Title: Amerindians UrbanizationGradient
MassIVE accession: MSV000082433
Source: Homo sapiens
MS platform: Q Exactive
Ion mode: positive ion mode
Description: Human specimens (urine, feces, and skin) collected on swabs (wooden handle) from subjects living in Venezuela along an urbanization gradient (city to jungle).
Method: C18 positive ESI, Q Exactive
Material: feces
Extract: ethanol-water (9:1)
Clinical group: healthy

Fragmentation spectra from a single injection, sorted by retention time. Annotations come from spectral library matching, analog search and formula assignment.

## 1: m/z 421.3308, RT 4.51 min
m/z 81.0701|235 [C6H9+]  95.0856|521 [C7H11+]  107.0856|215 [C8H11+]  109.1013|208 [C8H13+]  113.0962|224 [C7H13O+]  121.1013|190  133.1013|170 [C10H13+]  135.1168|154 [C10H15+]  145.1013|177 [C11H13+]  147.1170|211 [C11H15+]  149.1326|146 [C11H17+]  159.1171|150 [C12H15+]  187.1482|170 [C14H19+]  201.1640|153 [C15H21+]  213.1639|198 [C16H21+]  215.1798|393 [C16H23+]  241.1952|231  255.2107|147  349.2895|365 [C26H37+ (H8O4 lost)]  367.3000|975 [C26H39O+ (3 H2O lost)]  385.3105|1000 [C26H41O2+ (2 H2O lost)]  403.3212|246 [C26H43O3+ (H2O lost)]
Best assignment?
Ion formula C26H45O4+; adduct and structure open. Class: Steroids and steroid derivatives.

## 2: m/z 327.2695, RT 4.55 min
m/z 81.0702|127 [C6H9+]  93.0700|274 [C7H9+]  95.0856|124 [C7H11+]  99.0442|88  105.0701|106 [C8H9+]  107.0857|125 [C8H11+]  109.1014|104 [C8H13+]  119.0857|101 [C9H11+]  121.1012|111  133.1013|118 [C10H13+ (C13H22O lost)]  145.1014|87 [C11H13+ (C12H22O lost)]  147.1170|253 [C11H15+ (C12H20O lost)]  149.1328|169 [C11H17+ (C12H18O lost)]  159.1171|85 [C12H15+ (C11H20O lost)]  161.1327|511 [C12H17+ (C11H18O lost)]  163.1485|82 [C12H19+ (C11H16O lost)]  175.1482|83 [C13H19+ (C10H16O lost)]  201.1640|190 [C15H21+ (C8H14O lost)]  215.1799|189 [C16H23+ (C7H12O lost)]  291.1953|115  309.2575|410 [C23H33+ (H2O lost)]  327.2684|1000 [precursor]
What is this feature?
Tentative composition C23H35O+.

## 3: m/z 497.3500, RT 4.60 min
m/z 67.0547|314 [C5H7+]  69.0703|284 [C5H9+]  81.0702|1000 [C6H9+]  83.0858|266 [C6H11+]  85.0650|401 [C5H9O+]  93.0700|508 [C7H9+]  95.0857|598 [C7H11+]  99.0442|233 [C5H7O2+]  99.0806|710 [C6H11O+]  105.0700|294 [C8H9+]  107.0857|375 [C8H11+]  109.0649|247 [C7H9O+]  109.1013|312 [C8H13+]  119.0857|277 [C9H11+]  121.1013|379  125.0964|247 [C8H13O+]  133.1014|381 [C10H13+]  145.1014|336 [C11H13+]  147.1170|240 [C11H15+]  149.0964|264 [C10H13O+]  159.1169|257 [C12H15+]  161.1331|286 [C12H17+]
Which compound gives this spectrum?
Formula C28H48O7 ([M+H]+), rings plus double bonds: 5. No structure assigned.

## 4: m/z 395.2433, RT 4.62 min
m/z 67.0546|45 [C5H7+]  81.0702|99 [C6H9+]  83.0858|47 [C6H11+]  93.0700|64 [C7H9+]  95.0856|110 [C7H11+]  97.0651|47 [C6H9O+]  99.0442|51 [C5H7O2+]  99.0804|47 [C6H11O+]  105.0700|46 [C8H9+]  107.0857|81 [C8H11+]  109.1014|89 [C8H13+]  119.0857|53 [C9H11+]  121.1014|49  123.0804|46 [C8H11O+]  125.0963|74 [C8H13O+]  133.1015|70 [C10H13+]  135.1171|51 [C10H15+]  147.1172|54 [C11H15+]  209.1174|44 [C12H17O3+ (C10H18O3 lost)]  341.2116|55 [C22H29O3+ (3 H2O lost)]  359.2219|61 [C22H31O4+ (2 H2O lost)]  395.2422|1000 [precursor]
Annotation?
Likely formula C22H34O6 ([M+H]+, ion C22H35O6+).

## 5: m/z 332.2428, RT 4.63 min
m/z 67.0547|164 [C5H7+]  69.0703|116 [C5H9+]  81.0702|287 [C6H9+]  93.0700|134 [C7H9+]  95.0857|489 [C7H11+]  107.0856|169 [C8H11+]  109.1013|324 [C8H13+]  113.0962|279 [C7H13O+]  121.1014|225  123.1169|173 [C9H15+]  125.0963|152 [C8H13O+]  133.1013|142 [C10H13+ (C7H21NO5 lost)]  135.1169|149 [C10H15+ (C7H19NO5 lost)]  139.1117|102 [C9H15O+ (C8H19NO4 lost)]  205.1956|117 [C15H25+ (C2H9NO5 lost)]  233.1903|108 [C16H25O+ (CH9NO4 lost)]  251.2008|434 [C16H27O2+ (CH7NO3 lost)]  261.1854|143 [C17H25O2+ (H9NO3 lost)]  279.1955|209 [C17H27O3+ (2 H2O + NH3 lost)]  279.2318|168  297.2062|312 [C17H29O4+ (H2O + NH3 lost)]  315.2167|1000 [C17H31O5+ (NH3 lost)]
What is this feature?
Likely formula C17H30O5 ([M+NH4]+, ion C17H34NO5+).

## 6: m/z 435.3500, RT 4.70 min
m/z 67.0546|351 [C5H7+]  81.0702|511 [C6H9+]  93.0700|324 [C7H9+]  95.0857|863 [C7H11+]  97.1014|292 [C7H13+]  107.0857|447 [C8H11+]  109.1014|1000 [C8H13+]  119.0857|294 [C9H11+]  121.1015|349  125.0964|521 [C8H13O+]  133.1014|365 [C10H13+]  135.1170|326 [C10H15+]  145.1014|338 [C11H13+]  147.1168|330 [C11H15+]  155.1068|369 [C9H15O2+]  159.1171|326 [C12H15+]  180.1023|487  189.1124|477 [C9H17O4+]  381.3164|631 [C27H41O+ (3 H2O lost)]  399.2437|327  399.3281|760 [C27H43O2+ (2 H2O lost)]  417.3391|611 [C27H45O3+ (H2O lost)]
What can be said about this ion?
Ion formula C27H47O4+; adduct and structure open. Class: Steroids and steroid derivatives.

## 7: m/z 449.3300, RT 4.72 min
m/z 81.0702|264 [C6H9+]  93.0699|173 [C7H9+]  95.0856|396 [C7H11+]  107.0856|259 [C8H11+]  109.1013|238 [C8H13+]  119.0857|163 [C9H11+]  121.1014|189  125.0962|180 [C8H13O+]  131.0857|140 [C10H11+]  133.1013|212 [C10H13+]  135.1168|147 [C10H15+]  145.1012|229 [C11H13+]  147.1169|175 [C11H15+]  159.1169|171 [C12H15+]  161.1327|141 [C12H17+]  199.1485|159 [C15H19+]  213.1642|191 [C16H21+]  215.1797|268 [C16H23+]  241.1953|175 [C18H25+]  395.2953|1000 [C27H39O2+ (3 H2O lost)]  413.3063|787 [C27H41O3+ (2 H2O lost)]  431.3199|302
Best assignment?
Ion formula C27H45O5+; adduct and structure open. Class: Steroids and steroid derivatives.

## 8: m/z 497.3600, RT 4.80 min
m/z 55.0548|273 [C4H7+]  67.0547|352 [C5H7+]  69.0703|310 [C5H9+]  79.0545|235 [C6H7+]  81.0702|1000 [C6H9+]  83.0858|344 [C6H11+]  85.0650|277 [C5H9O+]  93.0701|443 [C7H9+]  95.0857|724 [C7H11+]  99.0806|653 [C6H11O+]  101.0599|292 [C5H9O2+]  105.0700|218 [C8H9+]  107.0857|420 [C8H11+]  109.1013|355 [C8H13+]  111.0442|234 [C6H7O2+]  119.0857|351 [C9H11+]  121.1014|397  131.0858|255 [C10H11+]  133.1014|365 [C10H13+]  135.1169|260 [C10H15+]  145.1016|249 [C11H13+]  147.1172|252 [C11H15+]
What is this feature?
Ion formula C30H50NaO4+; adduct and structure open.

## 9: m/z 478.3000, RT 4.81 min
m/z 55.0548|102 [C4H7+]  67.0547|137 [C5H7+]  69.0703|92 [C5H9+]  81.0702|156 [C6H9+]  83.0857|165 [C6H11+]  93.0700|106 [C7H9+]  95.0857|114 [C7H11+]  97.1013|560 [C7H13+]  107.0857|287 [C8H11+]  109.1014|111 [C8H13+]  125.0962|936 [C8H13O+]  135.0806|211 [C9H11O+]  143.1069|86 [C8H15O2+]  153.0912|191 [C9H13O2+]  171.1021|192 [C9H15O3+]  189.1123|780 [C9H17O4+]  217.1437|351 [C11H21O4+]  227.1281|976 [C12H19O4+]  245.1384|1000 [C12H21O5+]  273.1695|552 [C14H25O5+]  437.1942|87  443.2640|473 [C23H39O8+ (H2O + NH3 lost)]
Which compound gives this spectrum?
Likely formula C23H40O9 ([M+NH4]+, ion C23H44NO9+). Class: Glycerolipids.
Candidates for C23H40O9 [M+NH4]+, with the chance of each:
- CCOC(=O)CCCCCCCC(=O)OCC(O)COC(=O)CCCCCCCC(=O)O (in silico): 0.08
- CCOC(=O)CCCCCCCC(=O)OCC(CO)OC(=O)CCCCCCCC(=O)O (in silico): 0.06
- CCOC(=O)CCCCCCCC(=O)OC(CO)COC(=O)CCCCCCCC(=O)O (in silico): 0.03
- other: 0.83

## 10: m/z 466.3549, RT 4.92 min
m/z 81.0702|457 [C6H9+]  88.0395|224  93.0701|269 [C7H9+]  95.0856|585 [C7H11+]  104.1071|680  107.0856|324 [C8H11+]  109.1014|348 [C8H13+]  121.1014|360  125.0964|249 [C8H13O+]  133.1013|326 [C10H13+]  135.1170|237 [C10H15+]  145.1012|236 [C11H13+]  147.1172|283 [C11H15+]  215.1800|538 [C16H23+]  243.2109|260 [C18H27+]  367.3001|707 [C26H39O+ (CH9NO4 lost)]  385.3107|630 [C26H41O2+ (CH7NO3 lost)]  395.2975|307 [C27H39O2+ (H9NO3 lost)]  403.3216|750 [C26H43O3+ (CH5NO2 lost)]  413.3070|1000 [C27H41O3+ (2 H2O + NH3 lost)]  431.3183|496 [C27H43O4+ (H2O + NH3 lost)]  449.3277|463 [C27H45O5+ (NH3 lost)]
What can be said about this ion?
Ion formula C27H48NO5+; adduct and structure open. Class: Steroids and steroid derivatives.

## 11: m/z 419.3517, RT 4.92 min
m/z 67.0547|351 [C5H7+]  81.0702|853 [C6H9+]  85.0650|390 [C5H9O+]  93.0701|333 [C7H9+]  95.0857|833 [C7H11+]  107.0856|621 [C8H11+]  109.1013|838 [C8H13+]  119.0856|361 [C9H11+]  121.1014|484  133.1012|387 [C10H13+]  135.1170|573 [C10H15+]  147.1168|483 [C11H15+]  149.1326|412 [C11H17+]  161.1328|467 [C12H17+]  163.1483|371 [C12H19+]  175.1483|404 [C13H19+]  189.1640|335 [C14H21+]  215.1801|411 [C16H23+]  255.2107|426  262.1798|344  383.3316|1000 [C27H43O+ (2 H2O lost)]  401.3430|788 [C27H45O2+ (H2O lost)]
Which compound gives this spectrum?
Level 3: related to the [M+H]+ ion of Panaxadiol, CC1(C)CCCC(C)(C2CCC3(C)C2C(O)CC2C4(C)CCC(O)C(C)(C)C4CCC23C)O1, with -C3H6 (-42.0470 Da). Formula C27H46O3, [M+H]+. The formula is firmer than the structure.

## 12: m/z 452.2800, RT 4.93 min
m/z 62.0605|268  67.0547|46  69.0703|78  81.0701|101 [C6H9+]  83.0858|99 [C6H11+]  86.0967|45  93.0701|48 [C7H9+]  95.0857|89 [C7H11+]  97.1014|62 [C7H13+]  104.1072|99  107.0857|46 [C8H11+]  109.1014|58 [C8H13+]  121.1013|70  135.1169|77 [C10H15+]  155.0106|84 [C3H8O5P+]  280.2634|80 [C18H34NO+ (C3H9O6P lost)]  311.2578|1000 [C19H35O3+ (C2H8NO4P lost)]  312.2612|69  357.2795|161
Which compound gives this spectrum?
Tentative: LPE 16:1 (C21H42NO7P, [M+H]+). Double-bond position and branching are not determined. Belongs to lysophosphatidylethanolamine.
